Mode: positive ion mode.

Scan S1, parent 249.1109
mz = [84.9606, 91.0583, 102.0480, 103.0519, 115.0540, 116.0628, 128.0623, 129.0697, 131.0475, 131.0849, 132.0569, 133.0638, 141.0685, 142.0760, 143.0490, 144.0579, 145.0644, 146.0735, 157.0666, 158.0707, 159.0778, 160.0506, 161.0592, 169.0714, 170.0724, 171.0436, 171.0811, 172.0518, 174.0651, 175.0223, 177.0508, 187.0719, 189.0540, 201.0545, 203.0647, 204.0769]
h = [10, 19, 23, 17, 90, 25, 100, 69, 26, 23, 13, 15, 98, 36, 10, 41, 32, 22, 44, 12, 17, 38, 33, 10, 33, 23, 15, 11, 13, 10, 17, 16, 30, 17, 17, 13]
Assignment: Composition C14H17O4+; not identified further. Elutes at 209 s.
Peak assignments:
- 115.0540 C9H7+ (C5H10O4 lost)
- 128.0623 C10H8+•
- 129.0697 C10H9+ (C4H8O4 lost)
- 131.0849 C10H11+ (C4H6O4 lost)
- 132.0569 C9H8O+•
- 133.0638 C9H9O+ (C5H8O3 lost)
- 141.0685 C11H9+ (C3H8O4 lost)
- 143.0490 C10H7O+ (C4H10O3 lost)
- 145.0644 C10H9O+ (C4H8O3 lost)
- 160.0506 C10H8O2+•
- 161.0592 C10H9O2+ (C4H8O2 lost)
- 170.0724 C12H10O+•
- 171.0436 C11H7O2+ (C3H10O2 lost)
- 172.0518 C11H8O2+•
- 189.0540 C11H9O3+ (C3H8O lost)
- 201.0545 C12H9O3+ (C2H8O lost)
- 204.0769 C12H12O3+•

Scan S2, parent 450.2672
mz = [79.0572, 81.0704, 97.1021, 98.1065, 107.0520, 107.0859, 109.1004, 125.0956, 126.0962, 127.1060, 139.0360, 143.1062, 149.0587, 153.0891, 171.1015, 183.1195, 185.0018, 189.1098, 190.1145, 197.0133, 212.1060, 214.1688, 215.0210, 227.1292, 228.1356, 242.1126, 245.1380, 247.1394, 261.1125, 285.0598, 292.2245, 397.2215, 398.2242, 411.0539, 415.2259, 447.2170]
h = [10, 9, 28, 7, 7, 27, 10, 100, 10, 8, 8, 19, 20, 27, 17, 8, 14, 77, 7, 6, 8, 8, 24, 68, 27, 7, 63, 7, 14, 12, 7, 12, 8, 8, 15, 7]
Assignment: Composition C21H40NO9+; not identified further. Elutes at 309 s.
Peak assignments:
- 81.0704 C6H9+
- 107.0859 C8H11+
- 109.1004 C8H13+
- 125.0956 C8H13O+
- 143.1062 C8H15O2+
- 149.0587 C9H9O2+
- 171.1015 C9H15O3+
- 212.1060 C14H14NO+
- 227.1292 C15H17NO+•
- 245.1380 C12H21O5+
- 397.2215 C21H33O7+ (2 H2O + NH3 lost)

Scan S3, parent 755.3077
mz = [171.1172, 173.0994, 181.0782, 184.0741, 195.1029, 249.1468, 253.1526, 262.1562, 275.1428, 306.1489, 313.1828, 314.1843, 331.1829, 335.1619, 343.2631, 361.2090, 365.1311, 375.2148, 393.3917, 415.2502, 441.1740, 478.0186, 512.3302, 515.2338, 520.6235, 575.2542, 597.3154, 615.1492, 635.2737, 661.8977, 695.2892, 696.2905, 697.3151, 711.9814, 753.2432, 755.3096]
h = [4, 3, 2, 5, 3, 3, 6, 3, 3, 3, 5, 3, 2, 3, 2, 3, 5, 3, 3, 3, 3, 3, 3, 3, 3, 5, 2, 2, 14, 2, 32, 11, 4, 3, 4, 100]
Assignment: Composition C34H52NaO17+; not identified further. Elutes at 343 s.
Peak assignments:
- 171.1172 C13H15+
- 249.1468 C15H21O3+
- 262.1562 C16H22O3+•
- 275.1428 C20H19O+
- 343.2631 C23H35O2+
- 365.1311 C29H17+
- 515.2338 C21H39O14+
- 575.2542 C23H43O16+ (C11H9NaO lost)
- 615.1492 C24H32NaO17+ (C10H20 lost)
- 755.3096 C34H52NaO17+ precursor

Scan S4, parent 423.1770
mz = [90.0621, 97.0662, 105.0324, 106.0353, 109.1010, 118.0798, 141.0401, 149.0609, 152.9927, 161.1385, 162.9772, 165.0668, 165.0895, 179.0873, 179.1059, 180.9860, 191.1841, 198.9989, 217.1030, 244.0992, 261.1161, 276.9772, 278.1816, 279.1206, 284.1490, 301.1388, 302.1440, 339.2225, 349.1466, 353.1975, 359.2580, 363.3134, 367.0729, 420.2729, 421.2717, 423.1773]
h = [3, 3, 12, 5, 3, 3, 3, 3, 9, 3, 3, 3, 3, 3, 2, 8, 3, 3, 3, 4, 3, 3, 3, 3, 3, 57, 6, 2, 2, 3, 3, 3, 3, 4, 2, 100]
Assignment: Composition C23H28NaO6+; not identified further. Elutes at 450 s.
Peak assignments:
- 105.0324 C7H5O+
- 109.1010 C8H13+
- 179.1059 C11H15O2+
- 217.1030 C8H18NaO5+
- 301.1388 C16H22NaO4+ (C7H6O2 lost)
- 423.1773 C23H28NaO6+ precursor

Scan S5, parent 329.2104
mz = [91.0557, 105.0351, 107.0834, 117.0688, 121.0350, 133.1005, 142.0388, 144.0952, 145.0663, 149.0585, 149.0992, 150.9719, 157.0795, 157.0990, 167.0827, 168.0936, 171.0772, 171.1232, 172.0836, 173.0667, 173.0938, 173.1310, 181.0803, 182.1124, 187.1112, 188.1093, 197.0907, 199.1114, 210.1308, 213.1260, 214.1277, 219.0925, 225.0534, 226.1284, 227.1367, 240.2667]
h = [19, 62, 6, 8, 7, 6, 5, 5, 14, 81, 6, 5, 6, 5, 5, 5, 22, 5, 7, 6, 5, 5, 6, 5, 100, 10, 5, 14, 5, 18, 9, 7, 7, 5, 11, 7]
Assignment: Likely formula C21H28O3 ([M+H]+, ion C21H29O3+). Elutes at 457 s.
Peak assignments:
- 117.0688 C9H9+
- 133.1005 C10H13+ (C11H16O3 lost)
- 149.0585 C9H9O2+ (C12H20O lost)
- 187.1112 C13H15O+ (C8H14O2 lost)
- 199.1114 C14H15O+ (C7H14O2 lost)
- 213.1260 C15H17O+ (C6H12O2 lost)
Candidates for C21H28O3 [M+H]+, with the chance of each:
- methyl 7-oxodehydroabietate, COC(=O)C1(C)CCCC2(C)c3ccc(C(C)C)cc3C(=O)CC12 (0.44)
- COC(=O)C1(C)CCCC2(C)c3cc(O)c(C(C)C)cc3C=CC12 (0.07)
- something else (0.49)

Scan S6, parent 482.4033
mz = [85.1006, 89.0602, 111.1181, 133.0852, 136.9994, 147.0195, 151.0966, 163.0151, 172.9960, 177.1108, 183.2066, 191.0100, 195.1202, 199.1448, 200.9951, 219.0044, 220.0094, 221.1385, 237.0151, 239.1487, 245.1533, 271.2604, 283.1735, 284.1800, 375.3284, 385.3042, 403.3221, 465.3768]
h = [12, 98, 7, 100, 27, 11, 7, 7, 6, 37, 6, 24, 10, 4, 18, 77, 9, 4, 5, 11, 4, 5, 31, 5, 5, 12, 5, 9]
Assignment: Likely formula C25H52O7 ([M+NH4]+, ion C25H56NO7+). Likely class: Organooxygen compounds. Elutes at 463 s.
Peak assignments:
- 85.1006 C6H13+
- 151.0966 C6H15O4+
- 239.1487 C10H23O6+
- 283.1735 C12H27O7+ (C13H29N lost)
- 465.3768 C25H53O7+ (NH3 lost)
Candidates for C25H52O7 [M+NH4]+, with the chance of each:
- CCCCCCCCCCCCCOCCOCCOCCOCCOCCOCCO (0.21)
- CC(C)CCCCCCCCCCOCCOCCOCCOCCOCCOCCO (0.07)
- something else (0.72)

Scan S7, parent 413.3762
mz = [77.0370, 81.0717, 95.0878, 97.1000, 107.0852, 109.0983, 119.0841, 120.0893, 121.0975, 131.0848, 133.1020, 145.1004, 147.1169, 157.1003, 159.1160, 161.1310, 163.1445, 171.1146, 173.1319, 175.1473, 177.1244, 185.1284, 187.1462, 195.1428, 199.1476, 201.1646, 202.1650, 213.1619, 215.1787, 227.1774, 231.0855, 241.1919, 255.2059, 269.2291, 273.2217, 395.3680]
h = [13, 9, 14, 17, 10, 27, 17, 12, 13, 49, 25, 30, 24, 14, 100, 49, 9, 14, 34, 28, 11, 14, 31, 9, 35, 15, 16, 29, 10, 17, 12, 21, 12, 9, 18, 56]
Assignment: Composition C29H49O+; not identified further. Elutes at 468 s.
Peak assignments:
- 97.1000 C7H13+
- 107.0852 C8H11+
- 131.0848 C10H11+
- 145.1004 C11H13+
- 147.1169 C11H15+
- 157.1003 C12H13+
- 159.1160 C12H15+
- 173.1319 C13H17+
- 175.1473 C13H19+
- 199.1476 C15H19+
- 215.1787 C16H23+ (C13H26O lost)
- 273.2217 C19H29O+ (C10H20 lost)
- 395.3680 C29H47+ (H2O lost)

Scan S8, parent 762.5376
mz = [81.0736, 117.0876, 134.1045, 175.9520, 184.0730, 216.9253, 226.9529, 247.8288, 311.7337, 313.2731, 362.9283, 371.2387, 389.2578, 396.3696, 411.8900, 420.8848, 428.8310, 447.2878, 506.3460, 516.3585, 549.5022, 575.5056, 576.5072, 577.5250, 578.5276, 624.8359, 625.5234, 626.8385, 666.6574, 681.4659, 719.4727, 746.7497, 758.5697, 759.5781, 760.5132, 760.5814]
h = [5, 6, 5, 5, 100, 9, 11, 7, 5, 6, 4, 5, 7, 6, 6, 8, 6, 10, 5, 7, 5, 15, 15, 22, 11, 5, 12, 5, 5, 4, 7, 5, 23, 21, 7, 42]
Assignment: [M+H]+ of PC O-36:7, C44H76NO7P (rule-based lipid annotation). Elutes at 793 s.
Peak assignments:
- 184.0730 C5H15NO4P+
- 313.2731 C19H37O3+
- 516.3585 C31H51NO3P+
- 549.5022 C39H65O+
- 575.5056 C40H65NO+•
- 576.5072 C33H71NO4P+ (C11H6O3 lost)
- 681.4659 C42H66O5P+ (C2H11NO2 lost)

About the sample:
Organism or sample type: Homo sapiens
MS platform: maXis
Study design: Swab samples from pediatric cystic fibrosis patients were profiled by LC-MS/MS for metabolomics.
Clinical group: pediatric cystic fibrosis
Method: maXis LC-MS/MS
Study: Pediatric CF samples
Keywords: Cystic fibrosis, pediatric
Repository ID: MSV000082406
